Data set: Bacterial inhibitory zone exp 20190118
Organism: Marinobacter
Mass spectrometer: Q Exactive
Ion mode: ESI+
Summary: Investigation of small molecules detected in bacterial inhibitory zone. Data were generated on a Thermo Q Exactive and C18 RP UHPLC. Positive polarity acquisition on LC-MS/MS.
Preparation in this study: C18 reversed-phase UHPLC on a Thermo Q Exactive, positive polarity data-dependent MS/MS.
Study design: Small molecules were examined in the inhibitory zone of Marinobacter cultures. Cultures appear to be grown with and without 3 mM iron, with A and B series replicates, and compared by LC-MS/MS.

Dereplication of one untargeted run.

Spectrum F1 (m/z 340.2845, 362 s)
strong (>30%): 240.196 [C14H26NO2+] 194.190 [C13H24N+]
medium (5-30%): 340.283 [precursor] 322.274 [C20H36NO2+ (loss of H2O)] 241.199 222.185 [C14H24NO+] 138.127 [C9H16N+] 133.065 [C9H9O+] 105.070 [C8H9+] 100.112 [C6H14N+]
Interpretation: Likely formula C20H37NO3 ([M+H]+, ion C20H38NO3+). Estimated probability 0.79.

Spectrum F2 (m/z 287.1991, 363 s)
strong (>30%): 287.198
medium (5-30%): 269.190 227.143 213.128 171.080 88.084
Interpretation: No confident match or formula.

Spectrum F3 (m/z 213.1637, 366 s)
strong (>30%): 213.163 [precursor]
medium (5-30%): 185.132 [C14H17+ (loss of C2H4)] 171.117 [C13H15+ (loss of C3H6)] 157.101 [C12H13+ (loss of C4H8)] 143.085 [C11H11+ (loss of C5H10)] 129.070 [C10H9+ (loss of C6H12)] 119.049 113.951
Interpretation: Composition C16H21+; not identified further. Estimated probability 1.00.

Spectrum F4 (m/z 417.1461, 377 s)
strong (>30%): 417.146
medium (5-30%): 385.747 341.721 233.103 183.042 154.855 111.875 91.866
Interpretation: No annotation.

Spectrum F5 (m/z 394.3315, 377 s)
strong (>30%): 376.320 [C24H42NO2+ (loss of H2O)] 100.112 [C6H14N+]
medium (5-30%): 394.326 377.154 295.225 277.213 247.112 184.133 [C10H18NO2+] 117.070 [C9H9+] 83.086 [C6H11+]
Interpretation: Composition C24H44NO3+; not identified further. Estimated probability 0.96.

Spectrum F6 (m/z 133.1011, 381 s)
strong (>30%): 133.101 [precursor] 105.070 [C8H9+ (loss of C2H4)] 91.054 [C7H7+ (loss of C3H6)]
medium (5-30%): 115.055 105.033 98.007 89.002 79.054 [C6H7+ (loss of C4H6)]
Interpretation: Composition C10H13+; not identified further. Estimated probability 1.00.

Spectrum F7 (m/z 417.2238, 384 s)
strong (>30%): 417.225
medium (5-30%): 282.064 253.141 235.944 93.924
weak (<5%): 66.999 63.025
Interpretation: Unassigned.

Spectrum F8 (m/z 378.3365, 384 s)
strong (>30%): 378.337 [precursor] 100.112 [C6H14N+]
medium (5-30%): 319.195 279.231 [C18H31O2+ (loss of C6H13N)] 245.095 133.064 [C9H9O+] 117.070 [C9H9+] 109.101 [C8H13+] 95.086 [C7H11+] 83.086 [C6H11+]
Interpretation: Composition C24H44NO2+; not identified further. Estimated probability 0.96.
Structure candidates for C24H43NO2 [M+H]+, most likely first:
- N-(6-hydroxyhexyl)octadeca-6,9,12-trienamide, CCCCCC=CCC=CCC=CCCCCC(=O)NCCCCCCO (29%)
- something else (71%)

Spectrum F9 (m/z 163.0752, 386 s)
strong (>30%): 105.033 [C7H5O+ (loss of C3H6O)]
medium (5-30%): 163.075 [precursor] 131.974 113.964 72.937
Interpretation: Composition C10H11O2+; not identified further. Estimated probability 0.92.
Structure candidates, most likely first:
- Benzoylacetone, CC(=O)CC(=O)c1ccccc1 as [M+H]+ (30%)
- Allyl benzoate, C=CCOC(=O)c1ccccc1 as [M+H]+ (6%)
- 2-hydroxypropyl benzoate, CC(O)COC(=O)c1ccccc1 as [M+H-H2O]+ (5%)
- 3-hydroxypropyl benzoate, O=C(OCCCO)c1ccccc1 as [M+H-H2O]+ (3%)
- something else (56%)

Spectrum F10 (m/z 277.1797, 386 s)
strong (>30%): 277.180 [precursor] 235.169 [C15H23O2+ (loss of C2H2O)]
medium (5-30%): 231.081 179.106 [C11H15O2+ (loss of C6H10O)] 135.117 [C10H15+] 121.101 [C9H13+] 107.086 [C8H11+] 95.086 [C7H11+] 93.070 [C7H9+] 57.070 [C4H9+]
Interpretation: Composition C17H25O3+; not identified further. Estimated probability 0.99.
Structure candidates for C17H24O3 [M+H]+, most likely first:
- (2,6-ditert-butyl-4-formylphenyl) acetate, CC(=O)Oc1c(C(C)(C)C)cc(C=O)cc1C(C)(C)C (37%)
- (3,6-ditert-butyl-2-formylphenyl) acetate, CC(=O)Oc1c(C(C)(C)C)ccc(C(C)(C)C)c1C=O (5%)
- (2,4-ditert-butyl-6-formylphenyl) acetate, CC(=O)Oc1c(C=O)cc(C(C)(C)C)cc1C(C)(C)C (4%)
- something else (54%)

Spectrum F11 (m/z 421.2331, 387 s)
strong (>30%): 421.232 [precursor] 321.144 [C12H27NaO6P+] 146.982 [C2H5NaO4P+]
medium (5-30%): 221.055 [C6H15NaO5P+] 203.044 [C6H13NaO4P+]
weak (<5%): 341.268 322.147 204.982 91.868
Interpretation: Likely formula C18H39O7P ([M+Na]+, ion C18H39NaO7P+). Likely class: Organic phosphoric acids and derivatives. Estimated probability 1.00.
Structure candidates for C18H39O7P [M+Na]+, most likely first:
- Tri(butoxyethyl)phosphate, CCCCOCCOP(=O)(OCCOCCCC)OCCOCCCC (17%)
- something else (83%)

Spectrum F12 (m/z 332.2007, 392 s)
strong (>30%): 332.201 [precursor] 250.122 [C17H16NO+ (loss of C6H10)]
medium (5-30%): 251.126 233.096 [C17H13O+ (loss of C6H13N)] 215.085 [C17H11+] 205.101 [C16H13+] 134.060 [C8H8NO+] 55.055 [C4H7+]
weak (<5%): 193.772 83.086 [C6H11+]
Interpretation: Composition C23H26NO+; not identified further. Estimated probability 0.99.

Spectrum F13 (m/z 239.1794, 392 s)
strong (>30%): 239.179 [precursor]
medium (5-30%): 211.148 [C16H19+ (loss of C2H4)] 197.132 [C15H17+ (loss of C3H6)] 183.117 [C14H15+ (loss of C4H8)] 169.101 [C13H13+ (loss of C5H10)] 157.101 [C12H13+ (loss of C6H10)] 143.085 [C11H11+ (loss of C7H12)] 95.085 [C7H11+] 83.086 [C6H11+]
Interpretation: Composition C18H23+; not identified further. Estimated probability 1.00.

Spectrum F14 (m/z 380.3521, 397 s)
strong (>30%): 380.354 [precursor] 100.112 [C6H14N+]
medium (5-30%): 362.342 [C24H44NO+ (loss of H2O)] 286.182 197.862 117.070 [C9H9+] 101.115 97.102 [C7H13+] 83.085 [C6H11+] 81.070 [C6H9+]
Interpretation: Likely formula C24H45NO2 ([M+H]+, ion C24H46NO2+). Estimated probability 0.83.

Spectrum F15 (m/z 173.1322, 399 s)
strong (>30%): 173.132 [precursor] 131.085 [C10H11+ (loss of C3H6)]
medium (5-30%): 150.014 122.019
weak (<5%): 100.024
Interpretation: Composition C13H17+; not identified further. Estimated probability 0.99.

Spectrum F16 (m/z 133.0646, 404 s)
strong (>30%): 133.065 [precursor] 105.070 [C8H9+ (loss of CO)]
medium (5-30%): 131.086 122.020 115.054 [C9H7+ (loss of H2O)] 98.007 91.054 [C7H7+ (loss of C2H2O)] 89.002
weak (<5%): 100.024 95.049 [C6H7O+ (loss of C3H2)]
Interpretation: Composition C9H9O+; not identified further. Estimated probability 1.00.

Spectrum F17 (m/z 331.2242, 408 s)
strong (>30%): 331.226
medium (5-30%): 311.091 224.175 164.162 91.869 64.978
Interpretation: Not annotated.

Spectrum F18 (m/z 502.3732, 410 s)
strong (>30%): 165.091 [C10H13O2+] 133.086 121.065 [C8H9O+] 89.060 71.086 [C5H11+]
medium (5-30%): 359.207 [C18H31O7+] 291.232 247.206 [C17H27O+] 85.101 [C6H13+] 57.070 [C4H9+]
Interpretation: Composition C27H52NO7+; not identified further. Likely class: Benzene and substituted derivatives. Estimated probability 1.00.

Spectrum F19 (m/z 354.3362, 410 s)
strong (>30%): 336.326 [C22H42NO+ (loss of H2O)]
medium (5-30%): 337.329 100.112 [C6H14N+] 97.101 [C7H13+] 83.086 [C6H11+]
weak (<5%): 254.247 [C16H32NO+] 81.070 [C6H9+] 69.070 [C5H9+]
Interpretation: Likely formula C22H43NO2 ([M+H]+, ion C22H44NO2+). Estimated probability 0.87.
Structure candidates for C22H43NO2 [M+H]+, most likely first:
- CCCCCCCCCCCCCC(O)CC(=O)NC1CCCCC1 (in silico) (12%)
- something else (88%)

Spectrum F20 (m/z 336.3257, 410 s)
strong (>30%): 336.326 [precursor] 83.086 [C6H11+]
medium (5-30%): 247.846 227.226 100.112 [C6H14N+] 97.101 [C7H13+] 81.070 [C6H9+] 69.070 [C5H9+] 67.055 [C5H7+] 64.978
Interpretation: Composition C22H42NO+; not identified further. Estimated probability 0.99.

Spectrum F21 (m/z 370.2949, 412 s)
strong (>30%): 227.128 [C12H19O4+] 165.091 [C10H13O2+] 121.065 [C8H9O+] 89.060 85.101 [C6H13+] 71.086 [C5H11+]
medium (5-30%): 139.075 [C8H11O2+] 133.086 93.070 [C7H9+] 57.070 [C4H9+]
Interpretation: Likely formula C21H36O4 ([M+NH4]+, ion C21H40NO4+). Likely class: Phenol ethers. Estimated probability 0.95.
Structure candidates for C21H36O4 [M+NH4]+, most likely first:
- CCCCCCC(C)(C)c1ccc(OCCOCCOCCO)cc1 (29%)
- something else (71%)

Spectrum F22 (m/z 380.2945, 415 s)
strong (>30%): 380.295 [precursor] 173.132 [C13H17+] 83.086 [C6H11+]
medium (5-30%): 375.183 255.211 [C19H27+] 253.195 [C19H25+] 185.132 [C14H17+] 117.070 [C9H9+] 109.101 [C8H13+] 55.055 [C4H7+]
Interpretation: Composition C26H38NO+; not identified further. Estimated probability 0.96.

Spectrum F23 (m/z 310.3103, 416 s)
strong (>30%): 310.310 [precursor] 72.045 [C3H6NO+]
medium (5-30%): 156.138 [C9H18NO+] 142.122 [C8H16NO+] 128.107 [C7H14NO+] 114.091 [C6H12NO+] 69.070 [C5H9+] 55.055 [C4H7+]
weak (<5%): 97.101 [C7H13+] 83.085 [C6H11+]
Interpretation: Composition C20H40NO+; not identified further. Likely class: Fatty Acyls. Estimated probability 1.00.

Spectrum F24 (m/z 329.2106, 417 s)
strong (>30%): 187.112 [C13H15O+]
medium (5-30%): 329.209 [precursor] 311.314 310.311 269.190 [C19H25O+ (loss of C2H4O2)] 227.143 [C16H19O+] 213.127 [C15H17O+] 199.111 [C14H15O+] 188.116 72.045
Interpretation: Likely formula C21H28O3 ([M+H]+, ion C21H29O3+). Likely class: Prenol lipids. Estimated probability 0.95.
Structure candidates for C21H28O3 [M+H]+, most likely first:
- methyl 7-oxodehydroabietate, COC(=O)C1(C)CCCC2(C)c3ccc(C(C)C)cc3C(=O)CC12 (49%)
- COC(=O)C1(C)CCCC2(C)c3cc(O)c(C(C)C)cc3C=CC12 (14%)
- C=C(C)c1cc(O)cc2c1CCC1C(C)(C(=O)OC)CCCC21C (6%)
- something else (31%)

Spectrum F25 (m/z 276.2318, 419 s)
strong (>30%): 276.232 [precursor] 122.060 [C7H8NO+]
medium (5-30%): 105.033 [C7H5O+] 79.054 [C6H7+]
weak (<5%): 71.086 [C5H11+] 57.070 [C4H9+]
Interpretation: Likely formula C18H29NO ([M+H]+, ion C18H30NO+). Likely class: Benzene and substituted derivatives. Estimated probability 1.00.

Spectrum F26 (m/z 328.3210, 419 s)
strong (>30%): 310.311 [C20H40NO+ (loss of H2O)] 187.112
medium (5-30%): 328.320 [precursor] 311.314 269.191 226.011 145.942 95.016 72.045 [C3H6NO+]
Interpretation: Composition C20H42NO2+; not identified further. Estimated probability 0.98.
Structure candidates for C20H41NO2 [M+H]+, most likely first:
- 6-(tetradecylamino)hexanoic acid, CCCCCCCCCCCCCCNCCCCCC(=O)O (14%)
- N,N-Dimethylsphingosine, CCCCCCCCCCCCCC=CC(O)C(CO)N(C)C (8%)
- NAE 18:0, CCCCCCCCCCCCCCCCCC(=O)NCCO (5%)
- something else (73%)

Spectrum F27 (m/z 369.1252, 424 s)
strong (>30%): 369.125 [precursor]
medium (5-30%): 261.068 [C14H14O3P+] 166.078 [C13H10+•] 165.070 [C13H9+] 91.054 [C7H7+]
weak (<5%): 279.079 [C14H16O4P+ (loss of C7H6)] 256.124 [C20H16+•] 179.086 [C14H11+] 109.065 [C7H9O+] 91.867
Interpretation: Likely formula C21H21O4P ([M+H]+, ion C21H22O4P+). Estimated probability 0.98.
Structure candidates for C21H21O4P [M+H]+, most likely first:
- Tri-o-tolyl phosphate, Cc1ccccc1OP(=O)(Oc1ccccc1C)Oc1ccccc1C (30%)
- Tris(4-methylphenyl) phosphate, Cc1ccc(OP(=O)(Oc2ccc(C)cc2)Oc2ccc(C)cc2)cc1 (22%)
- Tri-m-Tolyl Phosphate, Cc1cccc(OP(=O)(Oc2cccc(C)c2)Oc2cccc(C)c2)c1 (21%)
- something else (27%)

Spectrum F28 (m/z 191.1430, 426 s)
strong (>30%): 191.143 [precursor]
medium (5-30%): 175.111 [C12H15O+ (loss of CH4)] 135.117 [C10H15+ (loss of C3H4O)] 133.066 [C9H9O+ (loss of C4H10)] 121.101 [C9H13+ (loss of C4H6O)] 57.070 [C4H9+]
weak (<5%): 121.065 [C8H9O+ (loss of C5H10)] 87.886
Interpretation: Likely formula C13H18O ([M+H]+, ion C13H19O+). Estimated probability 0.96.
Structure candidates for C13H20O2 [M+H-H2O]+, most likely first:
- 4-Heptyloxyphenol, CCCCCCCOc1ccc(O)cc1 (18%)
- something else (82%)

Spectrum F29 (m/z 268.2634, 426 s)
strong (>30%): 268.264 [precursor] 186.185 [C11H24NO+ (loss of C6H10)]
medium (5-30%): 109.101 [C8H13+] 95.086 [C7H11+] 91.868 83.086 [C6H11+] 69.070 [C5H9+] 50.961
Interpretation: Composition C17H34NO+; not identified further. Estimated probability 0.98.

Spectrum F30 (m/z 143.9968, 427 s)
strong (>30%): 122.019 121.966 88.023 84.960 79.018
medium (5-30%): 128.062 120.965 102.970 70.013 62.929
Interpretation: Unknown.

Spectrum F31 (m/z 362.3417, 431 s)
strong (>30%): 362.341 [precursor] 100.112 [C6H14N+] 83.086 [C6H11+]
medium (5-30%): 109.101 [C8H13+] 97.101 [C7H13+] 95.086 [C7H11+] 90.977 81.070 [C6H9+] 69.070 [C5H9+] 55.055 [C4H7+]
Interpretation: Composition C24H44NO+; not identified further. Estimated probability 0.99.

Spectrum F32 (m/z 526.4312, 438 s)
strong (>30%): 133.086 89.060
medium (5-30%): 327.200 [C14H31O8+] 177.112 91.867
weak (<5%): 338.347 191.223
Interpretation: Likely formula C27H56O8 ([M+NH4]+, ion C27H60NO8+). Likely class: Organooxygen compounds. Estimated probability 0.98.
Structure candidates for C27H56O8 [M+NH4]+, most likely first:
- CCCCCCCCCCCCCOCCOCCOCCOCCOCCOCCOCCO (19%)
- CCCCCCCCCCCC(C)OCCOCCOCCOCCOCCOCCOCCO (in silico) (10%)
- something else (71%)

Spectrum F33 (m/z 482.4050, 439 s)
strong (>30%): 283.176 [C12H27O7+] 133.086 89.060
medium (5-30%): 177.112
weak (<5%): 151.096 [C6H15O4+] 91.866
Interpretation: Likely formula C25H52O7 ([M+NH4]+, ion C25H56NO7+). Likely class: Organooxygen compounds. Estimated probability 0.93.
Structure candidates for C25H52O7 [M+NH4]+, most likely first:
- CCCCCCCCCCCCCOCCOCCOCCOCCOCCOCCO (28%)
- CCCCCCCCCCCC(C)OCCOCCOCCOCCOCCOCCO (in silico) (6%)
- something else (66%)

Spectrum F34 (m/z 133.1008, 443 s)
strong (>30%): 133.101 [precursor] 91.054 [C7H7+ (loss of C3H6)]
medium (5-30%): 105.070 [C8H9+ (loss of C2H4)] 104.062 98.007 89.002
weak (<5%): 92.057
Interpretation: Composition C10H13+; not identified further. Estimated probability 0.99.

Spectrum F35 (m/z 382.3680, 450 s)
strong (>30%): 364.357 [C24H46NO+ (loss of H2O)]
medium (5-30%): 365.360 100.112 [C6H14N+] 97.101 [C7H13+] 83.086 [C6H11+]
Interpretation: Likely formula C24H47NO2 ([M+H]+, ion C24H48NO2+). Estimated probability 0.94.
Structure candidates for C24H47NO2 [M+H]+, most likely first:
- N-cyclohexyl-12-hydroxyoctadecanamide, CCCCCCC(O)CCCCCCCCCCC(=O)NC1CCCCC1 (39%)
- N-(6-hydroxyhexyl)octadec-9-enamide, CCCCCCCCC=CCCCCCCCC(=O)NCCCCCCO (4%)
- something else (57%)

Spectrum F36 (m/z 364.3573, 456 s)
strong (>30%): 364.357 [precursor]
medium (5-30%): 282.280 [C18H36NO+ (loss of C6H10)] 131.049 119.086 [C9H11+] 100.112 [C6H14N+] 100.076 [C5H10NO+] 97.101 [C7H13+] 95.085 [C7H11+] 83.086 [C6H11+] 57.070 [C4H9+]
Interpretation: Composition C24H46NO+; not identified further. Estimated probability 1.00.

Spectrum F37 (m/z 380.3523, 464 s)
strong (>30%): 380.352 [precursor] 100.112 [C6H14N+]
medium (5-30%): 362.342 [C24H44NO+ (loss of H2O)] 299.258 97.101 [C7H13+] 95.086 [C7H11+] 83.086 [C6H11+] 81.070 [C6H9+]
weak (<5%): 101.116 69.070 [C5H9+]
Interpretation: Likely formula C24H45NO2 ([M+H]+, ion C24H46NO2+). Estimated probability 0.86.

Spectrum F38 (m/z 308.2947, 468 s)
strong (>30%): 308.295 [precursor]
medium (5-30%): 191.179 [C14H23+] 121.101 [C9H13+] 100.112 [C6H14N+] 97.101 [C7H13+] 83.086 [C6H11+] 81.070 [C6H9+] 72.045 [C3H6NO+] 69.070 [C5H9+] 55.055 [C4H7+]
Interpretation: Composition C20H38NO+; not identified further. Estimated probability 1.00.
